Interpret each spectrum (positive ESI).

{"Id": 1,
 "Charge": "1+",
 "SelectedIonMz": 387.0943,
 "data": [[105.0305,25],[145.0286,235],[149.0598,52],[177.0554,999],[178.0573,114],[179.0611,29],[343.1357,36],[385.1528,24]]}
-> C16H19O11+; most likely C16H18O11 as [M+H]+. No structure assigned. Estimated probability 0.97. It comes off at 92 s.
Annotated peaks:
- 177.0554 = C10H9O3+
- 149.0598 = C9H9O2+
- 145.0286 = C9H5O2+
Possible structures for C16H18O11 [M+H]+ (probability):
- O-Feruloylgalactaric acid, COc1cc(C=CC(=O)OC(C(=O)O)C(O)C(O)C(O)C(=O)O)ccc1O: 0.30
- other: 0.70

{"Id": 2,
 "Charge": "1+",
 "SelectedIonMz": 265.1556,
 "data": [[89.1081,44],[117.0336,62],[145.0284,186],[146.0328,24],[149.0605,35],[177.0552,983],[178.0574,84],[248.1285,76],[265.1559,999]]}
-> Feruloylputrescine, C14H20N2O3, [M+H]+, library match (level 2). SMILES COc1cc(C=CC(=O)NCCCCN)ccc1O. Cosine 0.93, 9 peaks. It comes off at 92 s.
Annotated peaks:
- 265.1559 = C14H21N2O3+ precursor
- 248.1285 = C14H18NO3+ (loss of NH3)
- 177.0552 = C10H9O3+ feruloyl acylium
- 149.0605 = C9H9O2+
- 145.0284 = C9H5O2+
- 117.0336 = C8H5O+
- 89.1081 = C4H13N2+

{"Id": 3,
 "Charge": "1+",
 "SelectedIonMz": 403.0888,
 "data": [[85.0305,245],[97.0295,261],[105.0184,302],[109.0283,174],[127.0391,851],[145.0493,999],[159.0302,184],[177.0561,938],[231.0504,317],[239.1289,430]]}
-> C16H19O12+; most likely C16H18O12 as [M+H]+. No structure assigned. Estimated probability 0.92. It comes off at 93 s.
Annotated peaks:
- 231.0504 = C9H11O7+
- 145.0493 = C6H9O4+
- 127.0391 = C6H7O3+
- 109.0283 = C6H5O2+
- 105.0184 = C3H5O4+
- 97.0295 = C5H5O2+

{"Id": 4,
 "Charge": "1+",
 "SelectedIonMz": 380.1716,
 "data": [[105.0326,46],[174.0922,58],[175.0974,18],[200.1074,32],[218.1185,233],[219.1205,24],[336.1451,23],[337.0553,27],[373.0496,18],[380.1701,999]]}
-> C19H26NO7+; most likely C19H25NO7 as [M+H]+. No structure assigned. Estimated probability 0.92. It comes off at 95 s.
Annotated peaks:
- 380.1701 = C19H26NO7+ precursor
- 336.1451 = C17H22NO6+ (loss of C2H4O)
- 218.1185 = C13H16NO2+
- 200.1074 = C13H14NO+
- 174.0922 = C11H12NO+
- 105.0326 = C7H5O+

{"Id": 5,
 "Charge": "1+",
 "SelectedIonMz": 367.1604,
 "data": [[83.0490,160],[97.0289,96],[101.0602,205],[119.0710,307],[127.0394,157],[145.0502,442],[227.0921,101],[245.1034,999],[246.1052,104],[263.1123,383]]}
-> C15H27O10+; most likely C15H26O10 as [M+H]+. No structure assigned. Estimated probability 0.97. It comes off at 103 s.
Annotated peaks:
- 263.1123 = C11H19O7+
- 245.1034 = C11H17O6+
- 145.0502 = C6H9O4+
- 127.0394 = C6H7O3+
- 119.0710 = C5H11O3+
- 101.0602 = C5H9O2+
- 97.0289 = C5H5O2+
- 83.0490 = C5H7O+

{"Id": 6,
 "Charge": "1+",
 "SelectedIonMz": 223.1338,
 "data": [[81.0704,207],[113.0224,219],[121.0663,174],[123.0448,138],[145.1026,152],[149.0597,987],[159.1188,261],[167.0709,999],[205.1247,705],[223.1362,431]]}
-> The ion is C13H19O3+. Estimated probability 1.00. It comes off at 110 s.
Annotated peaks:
- 167.0709 = C9H11O3+ (loss of C4H8)
- 149.0597 = C9H9O2+ (loss of C4H10O)
- 123.0448 = C7H7O2+
- 113.0224 = C5H5O3+
- 81.0704 = C6H9+

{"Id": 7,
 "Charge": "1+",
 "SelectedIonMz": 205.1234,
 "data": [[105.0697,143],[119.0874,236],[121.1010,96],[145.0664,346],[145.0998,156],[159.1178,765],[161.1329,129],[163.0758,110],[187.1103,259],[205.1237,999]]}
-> The ion is C13H17O2+. Estimated probability 1.00. It comes off at 110 s.
Annotated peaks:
- 205.1237 = C13H17O2+ precursor
- 187.1103 = C13H15O+ (loss of H2O)
- 163.0758 = C10H11O2+ (loss of C3H6)
- 161.1329 = C12H17+ (loss of CO2)
- 159.1178 = C12H15+ (loss of CH2O2)
- 145.0998 = C11H13+ (loss of C2H4O2)
- 121.1010 = C9H13+ (loss of C4H4O2)
- 105.0697 = C8H9+

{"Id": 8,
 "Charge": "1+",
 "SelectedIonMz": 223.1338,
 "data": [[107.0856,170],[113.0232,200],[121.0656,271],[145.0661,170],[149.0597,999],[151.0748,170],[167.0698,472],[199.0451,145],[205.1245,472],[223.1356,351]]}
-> The ion is C13H19O3+. Estimated probability 0.93. It comes off at 112 s.
Annotated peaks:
- 167.0698 = C9H11O3+ (loss of C4H8)
- 151.0748 = C9H11O2+ (loss of C4H8O)
- 149.0597 = C9H9O2+ (loss of C4H10O)
- 121.0656 = C8H9O+
- 113.0232 = C5H5O3+
- 107.0856 = C8H11+

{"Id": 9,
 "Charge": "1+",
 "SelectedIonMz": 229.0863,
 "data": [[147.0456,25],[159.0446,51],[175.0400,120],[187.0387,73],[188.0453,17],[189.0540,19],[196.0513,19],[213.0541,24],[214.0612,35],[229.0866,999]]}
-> The ion is C14H13O3+. Estimated probability 1.00. It comes off at 123 s.
Annotated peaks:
- 229.0866 = C14H13O3+ precursor
- 213.0541 = C13H9O3+ (loss of CH4)
- 189.0540 = C11H9O3+ (loss of C3H4)
- 187.0387 = C11H7O3+ (loss of C3H6)
- 175.0400 = C10H7O3+ (loss of C4H6)
- 159.0446 = C10H7O2+ (loss of C4H6O)

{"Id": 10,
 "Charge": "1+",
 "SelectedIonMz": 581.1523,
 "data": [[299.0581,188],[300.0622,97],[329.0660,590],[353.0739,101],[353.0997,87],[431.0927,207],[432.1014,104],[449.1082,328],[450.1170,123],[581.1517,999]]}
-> The ion is C26H29O15+. Estimated probability 0.99. It comes off at 126 s.
Annotated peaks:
- 581.1517 = C26H29O15+ precursor
- 449.1082 = C21H21O11+
- 353.0997 = C20H17O6+
- 353.0739 = C12H17O12+
- 329.0660 = C17H13O7+
- 299.0581 = C9H15O11+

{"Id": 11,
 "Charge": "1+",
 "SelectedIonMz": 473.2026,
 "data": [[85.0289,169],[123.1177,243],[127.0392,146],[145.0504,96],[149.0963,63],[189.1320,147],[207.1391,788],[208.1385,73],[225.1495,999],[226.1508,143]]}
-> C22H33O11+; most likely C22H32O11 as [M+H]+. No structure assigned. Estimated probability 0.95. It comes off at 131 s.
Annotated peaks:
- 225.1495 = C13H21O3+
- 207.1391 = C13H19O2+
- 149.0963 = C10H13O+
- 145.0504 = C6H9O4+
- 127.0392 = C6H7O3+
- 123.1177 = C9H15+
- 85.0289 = C4H5O2+

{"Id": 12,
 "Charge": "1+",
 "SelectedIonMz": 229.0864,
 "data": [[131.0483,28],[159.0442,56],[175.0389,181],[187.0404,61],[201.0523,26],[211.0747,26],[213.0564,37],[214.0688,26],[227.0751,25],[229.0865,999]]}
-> The ion is C14H13O3+. Estimated probability 1.00. It comes off at 136 s.
Annotated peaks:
- 229.0865 = C14H13O3+ precursor
- 211.0747 = C14H11O2+ (loss of H2O)
- 175.0389 = C10H7O3+ (loss of C4H6)
- 159.0442 = C10H7O2+ (loss of C4H6O)
- 131.0483 = C9H7O+ (loss of C5H6O2)

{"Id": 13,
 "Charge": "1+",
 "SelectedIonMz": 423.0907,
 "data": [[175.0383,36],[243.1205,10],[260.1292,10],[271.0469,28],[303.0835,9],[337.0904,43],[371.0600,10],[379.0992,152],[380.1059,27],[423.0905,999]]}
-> C17H20NaO11+; most likely C17H20O11 as [M+Na]+. No structure assigned. Estimated probability 0.93. It comes off at 147 s.
Annotated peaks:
- 423.0905 = C17H20NaO11+ precursor
- 379.0992 = C16H20NaO9+ (loss of CO2)
- 271.0469 = C11H11O8+
- 175.0383 = C10H7O3+
Possible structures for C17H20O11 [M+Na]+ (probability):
- COC(=O)c1ccccc1OC1OC(COC(=O)CC(=O)O)C(O)C(O)C1O (in silico): 0.21
- other: 0.79

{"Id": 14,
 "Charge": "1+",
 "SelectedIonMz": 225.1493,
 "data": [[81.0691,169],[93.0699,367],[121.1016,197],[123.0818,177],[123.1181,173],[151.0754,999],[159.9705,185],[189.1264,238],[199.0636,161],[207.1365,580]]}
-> The ion is C13H21O3+. Estimated probability 0.94. It comes off at 159 s.
Annotated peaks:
- 207.1365 = C13H19O2+ (loss of H2O)
- 189.1264 = C13H17O+ (loss of 2 H2O)
- 151.0754 = C9H11O2+ (loss of C4H10O)
- 121.1016 = C9H13+
- 93.0699 = C7H9+
- 81.0691 = C6H9+

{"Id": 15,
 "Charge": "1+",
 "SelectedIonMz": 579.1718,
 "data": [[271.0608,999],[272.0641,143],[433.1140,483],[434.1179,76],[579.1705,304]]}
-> The ion is C27H31O14+. Estimated probability 1.00. It comes off at 162 s.
Annotated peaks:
- 579.1705 = C27H31O14+ precursor
- 433.1140 = C21H21O10+
- 271.0608 = C15H11O5+

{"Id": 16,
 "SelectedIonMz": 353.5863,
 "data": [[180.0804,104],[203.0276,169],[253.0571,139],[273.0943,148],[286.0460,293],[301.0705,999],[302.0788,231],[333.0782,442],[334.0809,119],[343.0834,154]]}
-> Unassigned. It comes off at 169 s.

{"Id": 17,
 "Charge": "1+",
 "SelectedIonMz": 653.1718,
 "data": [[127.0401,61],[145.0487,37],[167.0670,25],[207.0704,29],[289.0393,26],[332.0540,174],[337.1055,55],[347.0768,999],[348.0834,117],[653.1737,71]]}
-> The ion is C29H33O17+. Estimated probability 1.00. It comes off at 177 s.
Annotated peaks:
- 653.1737 = C29H33O17+ precursor
- 347.0768 = C17H15O8+
- 337.1055 = C20H17O5+
- 127.0401 = C6H7O3+

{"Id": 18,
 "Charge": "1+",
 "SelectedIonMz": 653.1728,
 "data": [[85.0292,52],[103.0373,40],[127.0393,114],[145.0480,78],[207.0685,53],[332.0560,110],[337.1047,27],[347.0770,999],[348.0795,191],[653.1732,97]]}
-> The ion is C29H33O17+. Estimated probability 1.00. It comes off at 182 s.
Annotated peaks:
- 653.1732 = C29H33O17+ precursor
- 347.0770 = C17H15O8+
- 145.0480 = C6H9O4+
- 127.0393 = C6H7O3+
- 85.0292 = C4H5O2+

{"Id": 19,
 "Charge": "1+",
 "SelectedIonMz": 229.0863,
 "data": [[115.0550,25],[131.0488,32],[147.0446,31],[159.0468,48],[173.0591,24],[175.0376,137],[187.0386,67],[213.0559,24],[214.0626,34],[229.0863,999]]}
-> C14H13O3+; most likely C14H12O3 as [M+H]+. No structure assigned. Estimated probability 0.93. It comes off at 187 s.
Annotated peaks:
- 229.0863 = C14H13O3+ precursor
- 213.0559 = C13H9O3+ (loss of CH4)
- 187.0386 = C11H7O3+ (loss of C3H6)
- 175.0376 = C10H7O3+ (loss of C4H6)
- 173.0591 = C11H9O2+ (loss of C3H4O)
- 147.0446 = C9H7O2+ (loss of C5H6O)
- 131.0488 = C9H7O+ (loss of C5H6O2)
- 115.0550 = C9H7+
Possible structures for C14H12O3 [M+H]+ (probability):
- Seselin, CC1(C)C=Cc2c(ccc3ccc(=O)oc23)O1: 0.19
- Xanthyletin, CC1(C)C=Cc2cc3ccc(=O)oc3cc2O1: 0.11
- other: 0.70

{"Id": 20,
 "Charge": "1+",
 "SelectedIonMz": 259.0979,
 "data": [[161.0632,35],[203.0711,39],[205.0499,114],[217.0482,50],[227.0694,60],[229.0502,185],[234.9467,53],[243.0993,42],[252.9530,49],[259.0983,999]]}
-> The ion is C15H15O4+. Likely class: Coumarins and derivatives. Estimated probability 0.93. It comes off at 197 s.
Annotated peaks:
- 259.0983 = C15H15O4+ precursor
- 229.0502 = C13H9O4+ (loss of C2H6)
- 227.0694 = C14H11O3+ (loss of CH4O)
- 217.0482 = C12H9O4+ (loss of C3H6)
- 205.0499 = C11H9O4+ (loss of C4H6)
- 203.0711 = C12H11O3+ (loss of C3H4O)
Possible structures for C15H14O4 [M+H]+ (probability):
- Xanthoxyletin, COc1c2c(cc3oc(=O)ccc13)OC(C)(C)C=C2: 0.05
- 4-methoxy-8,8-dimethylpyrano[2,3-f]chromen-2-one, COc1cc(=O)oc2c3c(ccc12)OC(C)(C)C=C3: 0.04
- 5-Methoxyseselin, COc1cc2c(c3oc(=O)ccc13)C=CC(C)(C)O2: 0.03
- other: 0.88

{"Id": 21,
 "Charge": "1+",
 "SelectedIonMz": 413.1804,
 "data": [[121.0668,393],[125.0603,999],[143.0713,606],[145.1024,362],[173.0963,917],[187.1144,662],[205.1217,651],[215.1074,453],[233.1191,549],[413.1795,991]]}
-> The ion is C20H29O9+. Estimated probability 1.00. It comes off at 209 s.
Annotated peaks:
- 413.1795 = C20H29O9+ precursor
- 215.1074 = C14H15O2+
- 205.1217 = C13H17O2+
- 173.0963 = C12H13O+
- 145.1024 = C11H13+
- 143.0713 = C7H11O3+
- 125.0603 = C7H9O2+

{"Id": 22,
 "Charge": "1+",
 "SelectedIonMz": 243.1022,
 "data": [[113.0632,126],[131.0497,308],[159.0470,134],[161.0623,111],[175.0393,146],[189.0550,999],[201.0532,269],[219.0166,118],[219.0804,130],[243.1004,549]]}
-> The ion is C15H15O3+. Estimated probability 0.99. It comes off at 227 s.
Annotated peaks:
- 243.1004 = C15H15O3+ precursor
- 201.0532 = C12H9O3+ (loss of C3H6)
- 189.0550 = C11H9O3+ (loss of C4H6)
- 175.0393 = C10H7O3+ (loss of C5H8)
- 131.0497 = C9H7O+
Possible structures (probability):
- Auraptenol, C=C(C)C(O)Cc1c(OC)ccc2ccc(=O)oc12 as [M+H-H2O]+: 0.30
- Meranzin, COc1ccc2ccc(=O)oc2c1CC(O)C(C)(C)O as [M+H-2H2O]+: 0.04
- other: 0.66

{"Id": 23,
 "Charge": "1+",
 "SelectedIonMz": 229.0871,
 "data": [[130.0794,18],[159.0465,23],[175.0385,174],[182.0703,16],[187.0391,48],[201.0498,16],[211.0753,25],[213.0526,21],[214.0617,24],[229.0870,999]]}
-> C14H13O3+; most likely C14H12O3 as [M+H]+. No structure assigned. Estimated probability 0.90. It comes off at 237 s.
Annotated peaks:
- 229.0870 = C14H13O3+ precursor
- 213.0526 = C13H9O3+ (loss of CH4)
- 211.0753 = C14H11O2+ (loss of H2O)
- 187.0391 = C11H7O3+ (loss of C3H6)
- 175.0385 = C10H7O3+ (loss of C4H6)
Possible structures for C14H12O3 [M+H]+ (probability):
- Seselin, CC1(C)C=Cc2c(ccc3ccc(=O)oc23)O1: 0.18
- Xanthyletin, CC1(C)C=Cc2cc3ccc(=O)oc3cc2O1: 0.11
- other: 0.71

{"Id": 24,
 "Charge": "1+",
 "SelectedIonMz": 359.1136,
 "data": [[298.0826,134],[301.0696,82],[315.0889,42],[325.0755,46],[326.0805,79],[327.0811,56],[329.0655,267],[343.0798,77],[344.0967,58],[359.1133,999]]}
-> C19H19O7+; most likely C19H18O7 as [M+H]+. No structure assigned. Estimated probability 0.90. It comes off at 253 s.
Annotated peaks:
- 359.1133 = C19H19O7+ precursor
- 343.0798 = C18H15O7+ (loss of CH4)
- 329.0655 = C17H13O7+ (loss of C2H6)
- 301.0696 = C16H13O6+ (loss of C3H6O)

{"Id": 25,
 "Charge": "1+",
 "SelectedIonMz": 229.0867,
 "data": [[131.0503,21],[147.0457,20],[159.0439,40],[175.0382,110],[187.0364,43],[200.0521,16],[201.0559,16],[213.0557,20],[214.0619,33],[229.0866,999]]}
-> The ion is C14H13O3+. Estimated probability 0.96. It comes off at 254 s.
Annotated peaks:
- 229.0866 = C14H13O3+ precursor
- 213.0557 = C13H9O3+ (loss of CH4)
- 201.0559 = C12H9O3+ (loss of C2H4)
- 175.0382 = C10H7O3+ (loss of C4H6)
- 159.0439 = C10H7O2+ (loss of C4H6O)
- 131.0503 = C9H7O+ (loss of C5H6O2)

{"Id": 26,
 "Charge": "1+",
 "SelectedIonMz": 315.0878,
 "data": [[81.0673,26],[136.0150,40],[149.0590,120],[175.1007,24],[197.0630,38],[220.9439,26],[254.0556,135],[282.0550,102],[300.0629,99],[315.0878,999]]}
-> C17H15O6+; most likely C17H14O6 as [M+H]+. No structure assigned. Estimated probability 0.91. It comes off at 284 s.
Annotated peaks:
- 315.0878 = C17H15O6+ precursor
- 149.0590 = C9H9O2+

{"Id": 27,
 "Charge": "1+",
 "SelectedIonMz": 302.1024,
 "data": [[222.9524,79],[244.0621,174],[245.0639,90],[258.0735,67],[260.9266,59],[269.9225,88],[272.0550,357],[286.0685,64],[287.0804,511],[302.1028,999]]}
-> The ion is C16H16NO5+. Likely class: Quinolines and derivatives. Estimated probability 0.99. It comes off at 296 s.
Annotated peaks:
- 302.1028 = C16H16NO5+ precursor
- 286.0685 = C15H12NO5+ (loss of CH4)
- 272.0550 = C14H10NO5+ (loss of C2H6)
- 258.0735 = C14H12NO4+ (loss of C2H4O)
- 244.0621 = C13H10NO4+ (loss of C3H6O)
Possible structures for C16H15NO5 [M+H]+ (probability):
- Citpressine I, COc1cc(O)c2c(=O)c3ccc(O)c(OC)c3n(C)c2c1: 0.24
- Citrusinine I, COc1cc(O)c2c(=O)c3cccc(O)c3n(C)c2c1OC: 0.12
- 3-hydroxy-1,5,6-trimethoxy-10H-acridin-9-one, COc1ccc2c(=O)c3c(OC)cc(O)cc3[nH]c2c1OC: 0.08
- 1,6-dihydroxy-2,3-dimethoxy-10-methylacridin-9-one, COc1cc2c(c(O)c1OC)c(=O)c1ccc(O)cc1n2C: 0.07
- grandisine I, COc1cc(O)c2c(=O)c3ccc(OC)c(O)c3n(C)c2c1: 0.05
- other: 0.44

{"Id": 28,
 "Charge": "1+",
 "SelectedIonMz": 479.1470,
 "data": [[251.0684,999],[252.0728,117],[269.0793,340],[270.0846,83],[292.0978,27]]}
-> The ion is C28H24NaO6+. Estimated probability 0.99. It comes off at 322 s.

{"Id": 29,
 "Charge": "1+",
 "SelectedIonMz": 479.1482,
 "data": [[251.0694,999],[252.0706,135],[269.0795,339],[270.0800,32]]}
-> The ion is C28H24NaO6+. Estimated probability 0.99. It comes off at 324 s.

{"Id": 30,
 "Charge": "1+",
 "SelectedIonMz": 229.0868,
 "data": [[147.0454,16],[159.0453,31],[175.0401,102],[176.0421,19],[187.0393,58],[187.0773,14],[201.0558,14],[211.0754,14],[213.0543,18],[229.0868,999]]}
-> The ion is C14H13O3+. Estimated probability 1.00. It comes off at 325 s.
Annotated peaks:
- 229.0868 = C14H13O3+ precursor
- 213.0543 = C13H9O3+ (loss of CH4)
- 211.0754 = C14H11O2+ (loss of H2O)
- 201.0558 = C12H9O3+ (loss of C2H4)
- 187.0393 = C11H7O3+ (loss of C3H6)
- 175.0401 = C10H7O3+ (loss of C4H6)
- 159.0453 = C10H7O2+ (loss of C4H6O)

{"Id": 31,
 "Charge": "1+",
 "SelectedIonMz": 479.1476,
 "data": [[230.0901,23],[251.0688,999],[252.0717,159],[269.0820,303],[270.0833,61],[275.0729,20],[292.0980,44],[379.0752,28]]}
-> The ion is C28H24NaO6+. Estimated probability 0.99. It comes off at 326 s.
Annotated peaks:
- 269.0820 = C16H13O4+

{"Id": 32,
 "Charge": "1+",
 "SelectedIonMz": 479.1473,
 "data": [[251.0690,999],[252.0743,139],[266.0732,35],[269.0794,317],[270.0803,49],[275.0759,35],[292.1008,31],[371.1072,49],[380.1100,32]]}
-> The ion is C28H24NaO6+. Estimated probability 0.99. It comes off at 327 s.
Annotated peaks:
- 371.1072 = C27H15O2+

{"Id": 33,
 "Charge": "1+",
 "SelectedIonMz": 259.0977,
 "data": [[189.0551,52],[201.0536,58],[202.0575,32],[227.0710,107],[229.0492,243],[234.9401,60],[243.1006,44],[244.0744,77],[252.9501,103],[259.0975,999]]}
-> The ion is C15H15O4+. Estimated probability 0.94. It comes off at 330 s.
Annotated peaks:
- 259.0975 = C15H15O4+ precursor
- 229.0492 = C13H9O4+ (loss of C2H6)
- 227.0710 = C14H11O3+ (loss of CH4O)
- 201.0536 = C12H9O3+ (loss of C3H6O)
- 189.0551 = C11H9O3+ (loss of C4H6O)
Possible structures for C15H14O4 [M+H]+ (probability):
- 5-Methoxyseselin, COc1cc2c(c3oc(=O)ccc13)C=CC(C)(C)O2: 0.07
- 4-methoxy-8,8-dimethylpyrano[2,3-f]chromen-2-one, COc1cc(=O)oc2c3c(ccc12)OC(C)(C)C=C3: 0.04
- Luvangetin, COc1c2c(cc3ccc(=O)oc13)C=CC(C)(C)O2: 0.03
- other: 0.86

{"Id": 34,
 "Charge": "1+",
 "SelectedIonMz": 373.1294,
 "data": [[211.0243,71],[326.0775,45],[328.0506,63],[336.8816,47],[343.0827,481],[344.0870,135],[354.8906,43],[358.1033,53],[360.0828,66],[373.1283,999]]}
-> C20H21O7+; most likely C20H20O7 as [M+H]+. No structure assigned. Likely class: Flavonoids. Estimated probability 0.94. It comes off at 343 s.
Annotated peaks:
- 373.1283 = C20H21O7+ precursor
- 343.0827 = C18H15O7+ (loss of C2H6)
- 211.0243 = C9H7O6+
Possible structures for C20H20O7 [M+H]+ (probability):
- Tangeritin, COc1ccc(-c2cc(=O)c3c(OC)c(OC)c(OC)c(OC)c3o2)cc1: 0.34
- Auranetin, COc1ccc(-c2oc3c(OC)c(OC)c(OC)cc3c(=O)c2OC)cc1: 0.07
- other: 0.59

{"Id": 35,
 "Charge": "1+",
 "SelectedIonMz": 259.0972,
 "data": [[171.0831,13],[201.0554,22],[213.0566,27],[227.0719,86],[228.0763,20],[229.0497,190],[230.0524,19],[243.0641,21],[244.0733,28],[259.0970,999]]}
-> The ion is C15H15O4+. Estimated probability 1.00. It comes off at 347 s.
Annotated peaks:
- 259.0970 = C15H15O4+ precursor
- 243.0641 = C14H11O4+ (loss of CH4)
- 229.0497 = C13H9O4+ (loss of C2H6)
- 227.0719 = C14H11O3+ (loss of CH4O)
- 201.0554 = C12H9O3+ (loss of C3H6O)

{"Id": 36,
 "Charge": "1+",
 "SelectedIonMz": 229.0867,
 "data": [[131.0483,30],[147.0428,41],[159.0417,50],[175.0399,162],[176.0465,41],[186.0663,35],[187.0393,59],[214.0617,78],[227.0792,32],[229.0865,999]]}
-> The ion is C14H13O3+. Estimated probability 1.00. It comes off at 359 s.
Annotated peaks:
- 187.0393 = C11H7O3+ (loss of C3H6)
- 175.0399 = C10H7O3+ (loss of C4H6)
- 147.0428 = C9H7O2+ (loss of C5H6O)
- 131.0483 = C9H7O+ (loss of C5H6O2)

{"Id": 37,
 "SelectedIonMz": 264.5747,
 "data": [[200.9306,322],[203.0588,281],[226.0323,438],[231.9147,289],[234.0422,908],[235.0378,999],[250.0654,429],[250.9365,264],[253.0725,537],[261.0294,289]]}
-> Not annotated. It comes off at 361 s.

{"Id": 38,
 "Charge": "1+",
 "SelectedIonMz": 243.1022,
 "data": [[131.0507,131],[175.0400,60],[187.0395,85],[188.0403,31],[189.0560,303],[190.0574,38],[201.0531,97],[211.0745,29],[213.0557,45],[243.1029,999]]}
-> The ion is C15H15O3+. Estimated probability 1.00. It comes off at 364 s.
Annotated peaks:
- 243.1029 = C15H15O3+ precursor
- 213.0557 = C13H9O3+ (loss of C2H6)
- 211.0745 = C14H11O2+ (loss of CH4O)
- 201.0531 = C12H9O3+ (loss of C3H6)
- 189.0560 = C11H9O3+ (loss of C4H6)
- 187.0395 = C11H7O3+ (loss of C4H8)
- 175.0400 = C10H7O3+ (loss of C5H8)

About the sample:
Organism: Citrus sinensis
MS platform: maXis 4G
Preparation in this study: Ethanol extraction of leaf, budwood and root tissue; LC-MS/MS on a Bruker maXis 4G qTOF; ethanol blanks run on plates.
This injection: material: Leaf; setting: orchard grove; genotype: rootstock Swingle; strain: Hamlin scion; disease rating: 1; extract: ethanol
Project: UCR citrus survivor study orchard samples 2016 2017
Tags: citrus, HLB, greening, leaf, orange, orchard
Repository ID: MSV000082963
